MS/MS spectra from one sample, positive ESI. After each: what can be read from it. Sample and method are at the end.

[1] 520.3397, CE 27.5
strong (>30%): 184.073 [C5H15NO4P+]
medium (5-30%): 60.082 [C3H10N+] 86.097 [C5H12N+] 125.000 [C2H6O4P+]
weak (<5%): 71.074 98.985 104.107 520.338 [C26H51NO7P+ precursor]
Call: Lipid: LPC 18:2 (C26H50NO7P, [M+H]+).

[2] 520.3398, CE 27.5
strong (>30%): 86.097 [C5H12N+] 104.107 [C5H14NO+] 184.073 [C5H15NO4P+]
medium (5-30%): 60.082 [C3H10N+] 71.074 125.000 [C2H6O4P+] 502.329 [C26H49NO6P+] 520.340 [C26H51NO7P+ precursor]
weak (<5%): 67.055 81.070 98.985
Call: LPC 18:2, C26H50NO7P, [M+H]+; lysophosphatidylcholine by its class-specific fragments. The chain is known only by its carbons and double bonds.

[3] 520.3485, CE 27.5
strong (>30%): 358.295 [C20H40NO4+] 520.348 [C26H50NO9+ precursor]
medium (5-30%): 57.034 [C3H5O+] 67.055 [C5H7+] 69.034 [C4H5O+] 70.066 [C4H8N+] 72.082 [C4H10N+] 81.071 [C6H9+] 85.029 [C4H5O2+] 95.086 [C7H11+] 98.097 [C6H12N+] 142.123 [C8H16NO+] 204.066 [C11H10NO3+] 340.284 [C20H38NO3+]
Call: Likely formula C26H49NO9 ([M+H]+, ion C26H50NO9+).

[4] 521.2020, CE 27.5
strong (>30%): 103.055 [C8H7+] 131.049 [C9H7O+] 163.075 [C10H11O2+]
medium (5-30%): 105.070 [C8H9+] 133.065 [C9H9O+] 161.060 [C10H9O2+]
weak (<5%): 137.060
Call: Composition C26H33O11+; not identified further.

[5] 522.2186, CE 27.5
strong (>30%): 103.055 [C8H7+] 131.049 [C9H7O+] 163.075 [C10H11O2+]
weak (<5%): 85.029
Call: Likely formula C22H32O13 ([M+NH4]+, ion C22H36NO13+).

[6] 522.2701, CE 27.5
strong (>30%): 85.029 [C4H5O2+] 163.039 [C9H7O3+] 181.049 [C9H9O4+] 342.206 [C21H28NO3+] 360.217 [C21H30NO4+] 504.259 [C27H38NO8+] 522.270 [C27H40NO9+ precursor]
medium (5-30%): 69.034 [C4H5O+] 70.066 [C4H8N+] 97.029 [C5H5O2+] 127.039 [C6H7O3+] 195.126 [C11H17NO2+•] 203.107 [C13H15O2+] 360.149
Call: Composition C27H40NO9+; not identified further.

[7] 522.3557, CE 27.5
strong (>30%): 86.097 [C5H12N+] 104.107 [C5H14NO+] 184.073 [C5H15NO4P+] 522.356 [C26H53NO7P+ precursor]
medium (5-30%): 60.082 [C3H10N+] 71.074 125.000 [C2H6O4P+] 504.345 [C26H51NO6P+]
weak (<5%): 69.071 98.985 [H4O4P+]
Call: Level 3: LPC 18:1 | C26H52NO7P | [M+H]+.

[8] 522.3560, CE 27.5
strong (>30%): 184.073 [C5H15NO4P+]
medium (5-30%): 60.082 [C3H10N+] 86.097 [C5H12N+] 125.000 [C2H6O4P+]
weak (<5%): 71.074 98.985 104.108 522.355 [C26H53NO7P+ precursor]
Call: Lipid: LPC 18:1 (C26H52NO7P, [M+H]+).

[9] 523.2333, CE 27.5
strong (>30%): 105.034 [C7H5O+]
medium (5-30%): 95.050 [C6H7O+] 401.195 [C23H29O6+] 505.222 [C30H33O7+]
weak (<5%): 53.040 77.039 323.128 337.144 369.170 [C22H25O5+] 370.177
Call: Composition C30H35O8+; not identified further. Class: Tannins.

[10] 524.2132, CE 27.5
strong (>30%): 137.060 [C8H9O2+]
medium (5-30%): 131.049 [C9H7O+] 147.044 [C9H7O2+] 161.060 [C10H9O2+] 173.060 [C11H9O2+] 219.081 [C16H11O+] 297.112 [C18H17O4+] 309.112 327.123 [C19H19O5+]
weak (<5%): 85.029 [C4H5O2+] 145.065 [C10H9O+] 251.107 [C17H15O2+] 277.086 [C18H13O3+] 315.123 [C18H19O5+]
Call: Likely formula C25H30O11 ([M+NH4]+, ion C25H34NO11+).
Chance of each structure for C25H30O11 [M+NH4]+: COc1cc(C2Oc3c(OC4OC(CO)C(O)C(O)C4O)cc(C=CCO)cc3C2CO)ccc1O (6%) | COc1cc(C2Oc3cc(C=CCO)ccc3OC2CO)ccc1OC1OC(CO)C(O)C(O)C1O (in silico) (4%) | not listed (90%)

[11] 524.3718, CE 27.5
strong (>30%): 86.097 [C5H12N+] 104.107 [C5H14NO+] 184.073 [C5H15NO4P+] 524.371 [C26H55NO7P+ precursor]
medium (5-30%): 60.082 [C3H10N+] 71.074 125.000 [C2H6O4P+] 506.361 [C26H53NO6P+]
weak (<5%): 57.071 98.985
Call: Level 3: LPC 18:0 | C26H54NO7P | [M+H]+.

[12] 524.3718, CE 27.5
strong (>30%): 86.097 [C5H12N+] 184.073 [C5H15NO4P+]
medium (5-30%): 60.082 [C3H10N+] 125.000 [C2H6O4P+]
weak (<5%): 71.074 98.985 104.108 524.370 [C26H55NO7P+ precursor]
Call: [M+H]+ of LPC 18:0, C26H54NO7P (rule-based lipid annotation).

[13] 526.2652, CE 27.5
strong (>30%): 283.169 [C19H23O2+] 301.180 [C19H25O3+] 329.174 [C20H25O4+] 347.185 [C20H27O5+]
medium (5-30%): 81.071 [C6H9+] 141.070 [C11H9+] 155.085 [C12H11+] 195.117 [C15H15+] 209.133 [C16H17+] 227.179 [C17H23+] 237.164 [C18H21+] 255.175 [C18H23O+] 265.159 [C19H21O+] 311.164
Call: Likely formula C26H36O10 ([M+NH4]+, ion C26H40NO10+). Class: Prenol lipids.

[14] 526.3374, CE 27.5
strong (>30%): 526.337 [C28H48NO8+ precursor]
medium (5-30%): 110.097 [C7H12N+] 123.044 [C7H7O2+] 222.222 [C15H28N+] 318.243 [C20H32NO2+] 346.274 [C22H36NO2+] 364.284 [C22H38NO3+] 508.327 [C28H46NO7+]
weak (<5%): 69.034 [C4H5O+] 70.066 [C4H8N+] 84.081 [C5H10N+] 85.029 [C4H5O2+] 88.076 [C4H10NO+] 124.112 [C8H14N+]
Call: Composition C28H48NO8+; not identified further.

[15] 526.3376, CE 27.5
strong (>30%): 526.337 [C28H48NO8+ precursor]
medium (5-30%): 110.097 [C7H12N+] 123.044 [C7H7O2+] 128.107 [C7H14NO+] 222.222 [C15H28N+] 346.274 [C22H36NO2+] 364.284 [C22H38NO3+] 508.327 [C28H46NO7+]
weak (<5%): 58.066 [C3H8N+] 69.034 [C4H5O+] 84.081 [C5H10N+] 85.029 [C4H5O2+] 111.105 124.112 [C8H14N+]
Call: Likely formula C28H47NO8 ([M+H]+, ion C28H48NO8+).

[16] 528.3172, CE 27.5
strong (>30%): 348.253 [C21H34NO3+] 366.264 [C21H36NO4+] 528.317 [C27H46NO9+ precursor]
medium (5-30%): 69.034 [C4H5O+] 85.029 [C4H5O2+] 123.044 [C7H7O2+] 304.227 [C19H30NO2+] 330.242 [C21H32NO2+]
weak (<5%): 67.055 [C5H7+] 73.029 [C3H5O2+] 97.029 [C5H5O2+] 112.076 [C6H10NO+] 224.201 [C14H26NO+] 510.307 [C27H44NO8+]
Call: Likely formula C27H45NO9 ([M+H]+, ion C27H46NO9+).

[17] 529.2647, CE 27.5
strong (>30%): 217.159 [C15H21O+] 235.169 [C15H23O2+] 397.222 [C21H33O7+]
medium (5-30%): 85.029 [C4H5O2+] 105.070 [C8H9+] 107.086 [C8H11+] 111.081 [C7H11O+] 119.086 [C9H11+] 133.065 [C9H9O+] 133.101 [C10H13+] 147.080 [C10H11O+] 161.096 [C11H13O+] 175.112 [C12H15O+] 175.148 [C13H19+]
Call: Likely formula C26H40O11 ([M+H]+, ion C26H41O11+). Class: Prenol lipids.
Chance of each structure for C26H40O11 [M+H]+: tinosinenside, CC1=CC(=O)C2C3C(C(C)(C)OC4OC(COC5OCC(O)(CO)C5O)C(O)C(O)C4O)CCC2(C)C13 (8%) | CC1=CC(=O)C=C(C)C12CCC(C(C)(C)OC1OC(COC3OCC(O)(CO)C3O)C(O)C(O)C1O)C2 (7%) | not listed (85%)

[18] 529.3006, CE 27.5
strong (>30%): 81.071 [C6H9+] 275.201 [C18H27O2+] 349.237 [C21H33O4+] 367.247
medium (5-30%): 67.055 [C5H7+] 79.055 [C6H7+] 91.055 [C7H7+] 93.070 [C7H9+] 95.086 [C7H11+] 105.070 [C8H9+] 107.086 [C8H11+] 109.065 [C7H9O+] 119.086 [C9H11+] 529.296 [C27H45O10+ precursor]
Call: Composition C27H45O10+; not identified further.
Chance of each structure for C27H44O10 [M+H]+: CCC=CCC1C(=O)C=CC1CCCCCCCC(=O)OCC(O)COC1OC(CO)C(O)C(O)C1O (11%) | not listed (89%)

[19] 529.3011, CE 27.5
strong (>30%): 67.055 [C5H7+] 79.055 [C6H7+] 81.071 [C6H9+] 91.055 [C7H7+] 93.071 [C7H9+] 105.070 [C8H9+] 109.065 [C7H9O+] 119.086 [C9H11+] 275.201 [C18H27O2+] 349.237 [C21H33O4+] 367.247 [C21H35O5+]
medium (5-30%): 107.086 [C8H11+] 131.086 [C10H11+] 133.101 [C10H13+]
Call: Composition C27H45O10+; not identified further.
Chance of each structure for C27H44O10 [M+H]+: CCC=CCC1C(=O)C=CC1CCCCCCCC(=O)OCC(O)COC1OC(CO)C(O)C(O)C1O (11%) | not listed (89%)

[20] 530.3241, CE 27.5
strong (>30%): 86.097 [C5H12N+] 104.107 [C5H14NO+] 184.073 [C5H15NO4P+] 530.323 [C27H49NO7P+ precursor]
medium (5-30%): 60.082 [C3H10N+] 71.074 91.055 [C7H7+] 125.000 [C2H6O4P+] 195.003 512.314 [C27H47NO6P+]
weak (<5%): 67.055 [C5H7+] 81.071 [C6H9+] 95.086 98.985
Call: Lipid: LPC 19:4 (C27H48NO7P, [M+H]+). Double-bond position and branching are not determined.

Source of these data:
Study organism: Pinellia ternata
MS platform: Q Exactive
Study: Reference metabolome of Pinellia ternata, several tissues, redundant spectra removed
